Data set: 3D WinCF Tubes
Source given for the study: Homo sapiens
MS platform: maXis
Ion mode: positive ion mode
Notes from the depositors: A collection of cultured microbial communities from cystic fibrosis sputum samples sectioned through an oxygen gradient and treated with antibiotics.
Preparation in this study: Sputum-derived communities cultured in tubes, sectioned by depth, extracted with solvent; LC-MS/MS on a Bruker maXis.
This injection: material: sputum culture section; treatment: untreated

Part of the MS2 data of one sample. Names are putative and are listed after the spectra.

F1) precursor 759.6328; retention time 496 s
- above 60% of base peak: 184.074
- 5-25%: 95.085 [C7H11+]; 115.111 [C7H15O+]; 177.116; 185.076; 185.993 [C6H5NO4P+]; 186.085; 211.087; 213.081; 260.964; 285.291 [C17H37N2O+]; 327.292; 341.320 [C25H41+]; 364.982; 419.241; 451.848; 617.506; 716.897
F2) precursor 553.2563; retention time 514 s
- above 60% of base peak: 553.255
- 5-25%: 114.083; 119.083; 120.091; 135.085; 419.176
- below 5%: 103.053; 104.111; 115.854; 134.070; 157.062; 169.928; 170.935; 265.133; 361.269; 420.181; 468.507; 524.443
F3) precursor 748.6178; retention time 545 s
- above 60% of base peak: 184.075 [C12H10NO+]
- 25-60%: 605.545
- 5-25%: 86.100; 105.111; 124.963 [CH2O5P+]; 127.113 [C8H15O+]; 164.930; 183.783; 247.250; 385.175; 447.304; 452.164; 493.322; 510.390 [C26H57NO6P+]; 571.476; 606.551; 607.579; 631.560
F4) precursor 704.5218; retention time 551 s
- above 60% of base peak: 184.074
- 5-25%: 86.102; 95.083; 97.102 [C7H13+]; 167.108; 173.903; 184.104; 185.082 [C9H13O4+]; 225.225; 229.107 [C11H17O5+]; 360.220; 495.086; 495.568; 561.480; 563.510 [C33H72O4P+]; 564.505 [C32H71NO4P+]; 564.547; 606.537
F5) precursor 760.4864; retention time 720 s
- above 60% of base peak: 184.074
- 5-25%: 101.069; 107.963; 185.080; 185.991; 199.131 [C11H19O3+]; 226.952; 227.171; 242.853; 333.016; 358.968; 420.885; 457.251 [C27H38O4P+]; 492.228; 496.334; 506.263 [C27H41NO6P+]; 512.265; 760.481 [C43H71NO8P+ precursor]

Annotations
F1 (759.6328): [M+H]+ of SM 38:1;O2, C43H87N2O6P (rule-based lipid annotation).
F2 (553.2563): No confident match or formula.
F3 (748.6178): Level 3: PC O-34:0 | C42H86NO7P | [M+H]+.
F4 (704.5218): Composition C38H75NO8P+; not identified further. Likely class: Glycerophospholipids.
F5 (760.4864): Formula only (level 4): ion C43H71NO8P+; adduct uncertain.
